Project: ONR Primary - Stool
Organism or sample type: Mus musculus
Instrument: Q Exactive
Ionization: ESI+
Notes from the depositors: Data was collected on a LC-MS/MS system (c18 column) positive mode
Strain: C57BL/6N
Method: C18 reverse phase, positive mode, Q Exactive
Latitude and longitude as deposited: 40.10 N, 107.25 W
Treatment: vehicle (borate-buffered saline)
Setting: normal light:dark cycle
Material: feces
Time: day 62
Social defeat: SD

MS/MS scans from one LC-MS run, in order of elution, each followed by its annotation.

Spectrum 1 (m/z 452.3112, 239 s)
Masse 83.061 Int. 0.06 "C4H7N2+"
Masse 85.101 Int. 0.02
Masse 93.045 Int. 0.02
Masse 95.060 Int. 0.13 "C5H7N2+"
Masse 110.071 Int. 1.00 "C5H8N3+"
Masse 112.087 Int. 0.09 "C5H10N3+"
Masse 156.077 Int. 0.38 "C6H10N3O2+"
Masse 406.306 Int. 0.20 "C23H40N3O3+ (CH2O2 lost)"
Masse 407.306 Int. 0.02
Masse 452.312 Int. 0.88 "precursor"
-> Ion C24H42N3O5+, likely [M+H]+ of C24H41N3O5; structure open. Class: Carboxylic acids and derivatives. Estimated probability 0.92.
Ranked candidates for C24H41N3O5 [M+H]+: O=C(O)CCCCCCCCCCCCCCCCC(=O)NC(Cc1cnc[nH]1)C(=O)O (in silico) (9%) | O=C(CCCCCCCC1OC1CCCCCCCCO)NC(Cc1cnc[nH]1)C(=O)O (in silico) (5%) | not listed (86%)

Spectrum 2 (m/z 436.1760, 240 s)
Masse 71.086 Int. 0.03
Masse 84.081 Int. 0.04 "C5H10N+"
Masse 95.086 Int. 0.04
Masse 97.101 Int. 0.03
Masse 99.081 Int. 0.05 "C6H11O+"
Masse 124.039 Int. 1.00 "C6H6NO2+"
Masse 125.096 Int. 0.06 "C8H13O+"
Masse 135.116 Int. 0.04
Masse 186.020 Int. 0.05 "C5H9NNaO3S+"
Masse 189.112 Int. 0.03
Masse 203.085 Int. 0.03
Masse 233.153 Int. 0.26 "C15H21O2+"
Masse 273.146 Int. 0.42 "C15H22NaO3+"
Masse 436.177 Int. 0.59 "precursor"
-> Ion C20H31NNaO6S+, likely [M+Na]+ of C20H31NO6S; structure open. Another ion of the same compound would help confirm this. Estimated probability 0.90.

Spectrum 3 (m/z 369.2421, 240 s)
Masse 95.085 Int. 0.09 "C7H11+"
Masse 123.080 Int. 0.09 "C8H11O+"
Masse 145.101 Int. 0.09 "C11H13+"
Masse 155.085 Int. 0.10 "C12H11+"
Masse 173.096 Int. 0.10 "C12H13O+"
Masse 183.117 Int. 0.13 "C14H15+"
Masse 197.132 Int. 0.10 "C15H17+"
Masse 209.133 Int. 0.34 "C16H17+"
Masse 227.143 Int. 0.19 "C16H19O+"
Masse 233.154 Int. 0.12
Masse 311.200 Int. 0.12
Masse 333.221 Int. 0.22 "C24H29O+ (2 H2O lost)"
Masse 351.232 Int. 0.46 "C24H31O2+ (H2O lost)"
Masse 369.243 Int. 1.00 "precursor"
-> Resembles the [M+H-2H2O]+ spectrum of 3-Dehydrocholic acid (CC(CCC(=O)O)C1CCC2C3C(O)CC4CC(=O)CCC4(C)C3CC(O)C12C, m/z 371.2581); the precursor differs by -H2. Ion formula C24H33O3+. The link is tentative.

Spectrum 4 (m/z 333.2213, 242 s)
Masse 93.070 Int. 0.03
Masse 105.070 Int. 0.03
Masse 107.086 Int. 0.02
Masse 109.102 Int. 0.02
Masse 119.086 Int. 0.11 "C9H11+"
Masse 121.101 Int. 0.02
Masse 194.109 Int. 0.02
Masse 207.117 Int. 0.04
Masse 209.132 Int. 1.00 "C16H17+"
Masse 210.136 Int. 0.03
Masse 223.149 Int. 0.03
Masse 275.180 Int. 0.04 "C21H23+ (C3H6O lost)"
Masse 315.210 Int. 0.11 "C24H27+ (H2O lost)"
Masse 333.222 Int. 0.41 "precursor"
-> Tentative composition C24H29O+. Another ion of the same compound would help confirm this. Estimated probability 0.70.

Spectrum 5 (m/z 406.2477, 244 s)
Masse 60.907 Int. 0.05
Masse 72.081 Int. 0.27 "C4H10N+"
Masse 91.914 Int. 0.06
Masse 95.085 Int. 0.06 "C7H11+"
Masse 130.050 Int. 0.11
Masse 131.049 Int. 0.87 "C9H7O+"
Masse 187.123 Int. 0.34 "C12H15N2+"
Masse 188.107 Int. 1.00 "C12H14NO+"
Masse 202.122 Int. 0.10 "C13H16NO+"
Masse 258.197 Int. 0.09 "C16H24N3+"
Masse 294.195 Int. 0.06
Masse 316.836 Int. 0.06
Masse 388.212 Int. 0.06
Masse 406.251 Int. 0.40 "precursor"
-> Ion C25H32N3O2+, likely [M+H]+ of C25H31N3O2; structure open. Estimated probability 0.96.
Ranked candidates for C25H31N3O2 [M+H]+: Maytenine, O=C(C=Cc1ccccc1)NCCCCNCCCNC(=O)C=Cc1ccccc1 (26%) | NCCCCN(CCCNC(=O)C=Cc1ccccc1)C(=O)C=Cc1ccccc1 (in silico) (7%) | not listed (67%)

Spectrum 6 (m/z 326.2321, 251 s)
Masse 79.055 Int. 0.09 "C6H7+"
Masse 86.097 Int. 1.00 "C5H12N+"
Masse 93.070 Int. 0.12 "C7H9+"
Masse 107.085 Int. 0.07 "C8H11+"
Masse 128.107 Int. 0.09 "C7H14NO+"
Masse 132.102 Int. 0.66 "C6H14NO2+"
Masse 133.101 Int. 0.12 "C10H13+"
Masse 135.117 Int. 0.20 "C10H15+"
Masse 149.133 Int. 0.12 "C11H17+"
Masse 159.117 Int. 0.07
Masse 177.127 Int. 0.15 "C12H17O+"
Masse 280.226 Int. 0.12 "C17H30NO2+ (CH2O2 lost)"
Masse 308.222 Int. 0.09 "C18H30NO3+ (H2O lost)"
Masse 326.228 Int. 0.19
-> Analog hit: JA-L-Ile | CCC=CCC1C(=O)CCC1CC(=O)NC(C(=O)O)C(C)CC | [M+H]+ | delta +2.0157 | +H2. Formula C18H31NO4, [M+H]+. The link is tentative.

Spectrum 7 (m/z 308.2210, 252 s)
Masse 81.070 Int. 0.25 "C6H9+"
Masse 86.097 Int. 0.79 "C5H12N+"
Masse 93.070 Int. 0.25 "C7H9+"
Masse 107.086 Int. 0.22 "C8H11+"
Masse 132.102 Int. 0.74 "C6H14NO2+"
Masse 133.101 Int. 0.23 "C10H13+"
Masse 135.117 Int. 0.46 "C10H15+"
Masse 144.081 Int. 1.00 "C10H10N+"
Masse 149.133 Int. 0.35 "C11H17+"
Masse 177.128 Int. 0.33 "C12H17O+"
Masse 262.216 Int. 0.22 "C17H28NO+ (CH2O2 lost)"
Masse 263.082 Int. 0.74
Masse 281.092 Int. 0.31
Masse 308.221 Int. 0.41 "precursor"
-> Ion formula C18H30NO3+; adduct and structure open. Class: Carboxylic acids and derivatives. Estimated probability 1.00.
Ranked candidates for C18H31NO4 [M+H-H2O]+: N-[[3-Hydroxy-2-(2-pentenyl)cyclopentyl]acetyl]isoleucine, CCC=CCC1C(O)CCC1CC(=O)NC(C(=O)O)C(C)CC (19%) | not listed (81%)

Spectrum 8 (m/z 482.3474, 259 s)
Masse 60.081 Int. 0.16 "C3H10N+"
Masse 85.029 Int. 0.92 "C4H5O2+"
Masse 95.086 Int. 0.05 "C7H11+"
Masse 110.071 Int. 0.05
Masse 123.044 Int. 0.14 "C7H7O2+"
Masse 145.049 Int. 0.05 "C6H9O4+"
Masse 149.060 Int. 0.14 "C9H9O2+"
Masse 163.076 Int. 0.11 "C10H11O2+"
Masse 269.191 Int. 0.05
Masse 303.195 Int. 0.13
Masse 393.279 Int. 0.11 "C27H37O2+ (H11NO4 lost)"
Masse 411.290 Int. 0.23 "C27H39O3+ (H9NO3 lost)"
Masse 429.300 Int. 1.00 "C27H41O4+ (2 H2O + NH3 lost)"
Masse 430.304 Int. 0.13
-> Fragments are those of a acylcarnitine. Mass fits CAR 20:3;O2, C27H47NO6, as [M+H]+. Only the carbons, unsaturation and extra oxygens of the chain are known.

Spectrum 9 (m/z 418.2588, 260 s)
Masse 67.055 Int. 0.04
Masse 71.049 Int. 0.04
Masse 81.070 Int. 0.11 "C6H9+"
Masse 84.045 Int. 0.17 "C4H6NO+"
Masse 95.086 Int. 0.11 "C7H11+"
Masse 104.071 Int. 0.10 "C4H10NO2+"
Masse 109.102 Int. 0.04
Masse 121.101 Int. 0.04 "C9H13+"
Masse 124.039 Int. 1.00 "C6H6NO2+"
Masse 130.050 Int. 1.00 "C5H8NO3+"
Masse 145.101 Int. 0.04 "C11H13+"
Masse 181.050 Int. 0.04
Masse 271.173 Int. 0.05
Masse 418.260 Int. 0.46 "precursor"
-> Tentative composition C24H36NO5+. Estimated probability 0.57.

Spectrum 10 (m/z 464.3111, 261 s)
Masse 81.070 Int. 0.07 "C6H9+"
Masse 83.061 Int. 0.04 "C4H7N2+"
Masse 85.029 Int. 0.09 "C4H5O2+"
Masse 95.060 Int. 0.13 "C5H7N2+"
Masse 95.086 Int. 0.03 "C7H11+"
Masse 110.071 Int. 0.80 "C5H8N3+"
Masse 112.087 Int. 0.08 "C5H10N3+"
Masse 136.062 Int. 0.17
Masse 156.077 Int. 0.34 "C6H10N3O2+"
Masse 284.114 Int. 0.03
Masse 304.117 Int. 0.06
Masse 404.163 Int. 0.03
Masse 418.307 Int. 0.22 "C24H40N3O3+ (CH2O2 lost)"
Masse 464.312 Int. 1.00 "precursor"
-> Ion formula C25H42N3O5+; adduct and structure open. Class: Carboxylic acids and derivatives. Estimated probability 0.98.

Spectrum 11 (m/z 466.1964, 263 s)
Masse 110.072 Int. 0.03 "C5H8N3+"
Masse 163.087 Int. 0.19 "C9H11N2O+"
Masse 189.102 Int. 0.04 "C11H13N2O+"
Masse 212.093 Int. 0.03
Masse 239.118 Int. 0.04 "C15H15N2O+"
Masse 285.123 Int. 0.19 "C16H17N2O3+"
Masse 297.123 Int. 0.09 "C17H17N2O3+"
Masse 304.119 Int. 0.25 "C16H18NO5+"
Masse 319.130 Int. 0.03 "C16H19N2O5+"
Masse 343.129 Int. 0.04 "C18H19N2O5+"
Masse 389.150 Int. 0.04 "C23H21N2O4+ (C2H7NO2 lost)"
Masse 391.152 Int. 0.05 "C22H21N3O4+•"
Masse 406.175 Int. 0.22
Masse 466.197 Int. 1.00 "precursor"
-> Ion C25H28N3O6+, likely [M+H]+ of C25H27N3O6; structure open. Class: Tetrapyrroles and derivatives. Estimated probability 0.96.
Ranked candidates for C25H27N3O6 [M+H]+: Uroerythrin, C=CC1=C(C)C(=O)N=C1C=c1[nH]c(=Cc2[nH]c(O)c(C)c2CCC(=O)O)c(CCC(=O)O)c1C (29%) | C=CC1=C(C)C(=Cc2[nH]c(C=C3NC(=O)C(C)=C3CCC(=O)O)c(CCC(=O)O)c2C)NC1=O (25%) | not listed (46%)

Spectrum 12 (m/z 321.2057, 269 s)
Masse 81.070 Int. 0.11 "C6H9+"
Masse 91.054 Int. 0.04
Masse 93.070 Int. 0.03
Masse 95.086 Int. 0.12 "C7H11+"
Masse 107.086 Int. 0.07 "C8H11+"
Masse 123.117 Int. 0.03
Masse 137.060 Int. 1.00 "C8H9O2+"
Masse 149.095 Int. 0.03
Masse 163.076 Int. 0.45 "C10H11O2+"
Masse 177.091 Int. 0.23 "C11H13O2+"
Masse 189.091 Int. 0.04
Masse 289.179 Int. 0.43 "C18H25O3+ (CH4O lost)"
Masse 303.233 Int. 0.04
Masse 308.206 Int. 0.03
-> Ion formula C19H29O4+; adduct and structure open. Estimated probability 0.99.

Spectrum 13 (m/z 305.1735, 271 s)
Masse 81.070 Int. 0.26 "C6H9+"
Masse 93.070 Int. 0.24 "C7H9+"
Masse 95.085 Int. 0.29 "C7H11+"
Masse 109.101 Int. 0.35 "C8H13+"
Masse 111.081 Int. 0.25 "C7H11O+"
Masse 151.075 Int. 1.00 "C9H11O2+"
Masse 163.075 Int. 0.24 "C10H11O2+"
Masse 177.091 Int. 0.29 "C11H13O2+"
Masse 189.092 Int. 0.76 "C12H13O2+"
Masse 191.107 Int. 0.70 "C12H15O2+"
Masse 203.107 Int. 0.41 "C13H15O2+"
Masse 259.169 Int. 0.46 "C17H23O2+ (CH2O2 lost)"
Masse 287.164 Int. 0.31 "C18H23O3+ (H2O lost)"
Masse 305.174 Int. 0.57 "precursor"
-> Ion formula C18H25O4+; adduct and structure open. Estimated probability 1.00.

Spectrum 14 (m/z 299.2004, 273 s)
Masse 81.070 Int. 0.10 "C6H9+"
Masse 107.085 Int. 0.12 "C8H11+"
Masse 109.101 Int. 0.08 "C8H13+"
Masse 121.101 Int. 0.09 "C9H13+"
Masse 129.070 Int. 0.09 "C10H9+"
Masse 131.086 Int. 0.08 "C10H11+"
Masse 145.101 Int. 0.08 "C11H13+"
Masse 159.116 Int. 0.08 "C12H15+"
Masse 171.117 Int. 0.09 "C13H15+"
Masse 211.148 Int. 0.07 "C16H19+ (C4H8O2 lost)"
Masse 253.194 Int. 0.08
Masse 263.181 Int. 0.08
Masse 271.145 Int. 0.10
Masse 299.199 Int. 1.00 "precursor"
-> Ion formula C20H27O2+; adduct and structure open. Estimated probability 0.99.

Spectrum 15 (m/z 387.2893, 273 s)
Masse 88.076 Int. 0.17
Masse 95.086 Int. 0.23 "C7H11+"
Masse 105.070 Int. 0.18 "C8H9+"
Masse 107.086 Int. 0.16 "C8H11+"
Masse 119.086 Int. 0.16 "C9H11+"
Masse 133.101 Int. 0.14 "C10H13+"
Masse 145.101 Int. 0.15 "C11H13+"
Masse 159.117 Int. 0.17 "C12H15+"
Masse 161.133 Int. 0.08 "C12H17+"
Masse 213.163 Int. 0.12 "C16H21+"
Masse 243.138 Int. 0.16 "C16H19O2+"
Masse 351.232 Int. 0.26
Masse 369.241 Int. 0.19
Masse 369.279 Int. 1.00 "C25H37O2+ (H2O lost)"
-> Ion formula C25H39O3+; adduct and structure open. Class: Steroids and steroid derivatives. Estimated probability 1.00.
Ranked candidates: CC(CC(C)C1CCC2C3C(O)CC4CC(O)CCC4(C)C3CC(O)C12C)C(=O)O as [M+H-2H2O]+ (9%) | CC1=C2C(CC(O)C3(C)C2CCC3C(C)CCC(=O)O)C2(C)CCC(O)CC2C1 as [M+H-H2O]+ (6%) | CC(CCC(=O)O)C1CCC2C3C(O)CC4CC(O)CCC4(C)C3(C)CC(O)C12C as [M+H-2H2O]+ (5%) | Cholic Acid, Methyl Ester, COC(=O)CCC(C)C1CCC2C3C(O)CC4CC(O)CCC4(C)C3CC(O)C12C as [M+H-2H2O]+ (5%) | 7-Methyl-cholic acid, CC(CCC(=O)O)C1CCC2C3C(CC(O)C12C)C1(C)CCC(O)CC1CC3(C)O as [M+H-2H2O]+ (4%) | not listed (71%)

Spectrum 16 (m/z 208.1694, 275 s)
Masse 57.070 Int. 0.03 "C4H9+"
Masse 69.070 Int. 0.03 "C5H9+"
Masse 81.070 Int. 0.04 "C6H9+"
Masse 95.086 Int. 0.05 "C7H11+"
Masse 96.081 Int. 0.03 "C6H10N+"
Masse 107.085 Int. 0.03 "C8H11+"
Masse 109.052 Int. 0.04 "C6H7NO+•"
Masse 110.060 Int. 0.22 "C6H8NO+ (C7H14 lost)"
Masse 124.076 Int. 0.03 "C7H10NO+ (C6H12 lost)"
Masse 148.120 Int. 0.02
Masse 149.060 Int. 0.03
Masse 180.175 Int. 0.14 "C12H22N+ (CO lost)"
Masse 194.109 Int. 0.03
Masse 208.170 Int. 1.00 "precursor"
-> Ion formula C13H22NO+; adduct and structure open. Estimated probability 0.97.

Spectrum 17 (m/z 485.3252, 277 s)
Masse 95.086 Int. 0.94 "C7H11+"
Masse 105.070 Int. 0.48 "C8H9+"
Masse 107.086 Int. 0.58 "C8H11+"
Masse 119.086 Int. 0.52 "C9H11+"
Masse 121.101 Int. 0.58 "C9H13+"
Masse 133.101 Int. 0.54 "C10H13+"
Masse 145.101 Int. 0.92 "C11H13+"
Masse 147.117 Int. 0.56 "C11H15+"
Masse 157.101 Int. 0.55 "C12H13+"
Masse 159.117 Int. 0.81 "C12H15+"
Masse 161.133 Int. 0.54 "C12H17+"
Masse 173.133 Int. 1.00 "C13H17+"
Masse 175.148 Int. 0.75 "C13H19+"
Masse 187.148 Int. 0.67 "C14H19+"
-> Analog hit: Asiatic Acid | CC1CCC2(C(=O)O)CCC3(C)C(=CCC4C5(C)CC(O)C(O)C(C)(CO)C5CCC43C)C2C1C | [M+H-H2O]+ | delta +13.9793 | +O -H2. Ion formula C30H45O5+. Most simply CH2 oxidized to a carbonyl, position undetermined. Treat the relationship as a lead only.

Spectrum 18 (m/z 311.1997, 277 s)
Masse 95.085 Int. 0.04 "C7H11+"
Masse 123.080 Int. 0.02
Masse 169.101 Int. 0.05 "C13H13+"
Masse 181.103 Int. 0.02
Masse 183.117 Int. 0.24 "C14H15+"
Masse 195.117 Int. 0.13 "C15H15+"
Masse 197.132 Int. 0.04 "C15H17+"
Masse 209.133 Int. 0.06 "C16H17+"
Masse 210.140 Int. 0.80 "C16H18+•"
Masse 211.147 Int. 0.12
Masse 233.133 Int. 0.02
Masse 275.179 Int. 0.19 "C21H23+ (2 H2O lost)"
Masse 293.191 Int. 0.05 "C21H25O+ (H2O lost)"
Masse 311.200 Int. 1.00 "precursor"
-> Tentative composition C21H27O2+. Estimated probability 0.77.

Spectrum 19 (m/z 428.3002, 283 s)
Masse 60.081 Int. 0.27 "C3H10N+"
Masse 81.070 Int. 0.07 "C6H9+"
Masse 85.029 Int. 0.96 "C4H5O2+"
Masse 93.070 Int. 0.09 "C7H9+"
Masse 107.086 Int. 0.08 "C8H11+"
Masse 121.101 Int. 0.22 "C9H13+"
Masse 133.101 Int. 0.07 "C10H13+"
Masse 135.117 Int. 0.08 "C10H15+"
Masse 144.102 Int. 0.08 "C7H14NO2+"
Masse 147.117 Int. 0.07 "C11H15+"
Masse 213.164 Int. 0.08 "C16H21+"
Masse 249.185 Int. 0.25 "C16H25O2+"
Masse 351.217 Int. 0.07 "C20H31O5+ (C3H11NO lost)"
Masse 428.301 Int. 1.00 "precursor"
-> CAR 16:2;O2, C23H41NO6, [M+H]+; acylcarnitine by its class-specific fragments.

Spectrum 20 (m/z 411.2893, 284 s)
Masse 81.070 Int. 0.17 "C6H9+"
Masse 95.086 Int. 0.20 "C7H11+"
Masse 97.101 Int. 0.16 "C7H13+"
Masse 119.085 Int. 0.16 "C9H11+"
Masse 143.085 Int. 0.19 "C11H11+"
Masse 145.101 Int. 0.31 "C11H13+"
Masse 155.086 Int. 0.16 "C12H11+"
Masse 159.117 Int. 0.19 "C12H15+"
Masse 171.117 Int. 0.15 "C13H15+"
Masse 223.148 Int. 0.18 "C17H19+"
Masse 249.163 Int. 0.15 "C19H21+"
Masse 267.174 Int. 0.26 "C19H23O+"
Masse 393.278 Int. 0.74 "C27H37O2+ (H2O lost)"
Masse 411.289 Int. 1.00 "precursor"
-> Ion formula C27H39O3+; adduct and structure open. Estimated probability 1.00.
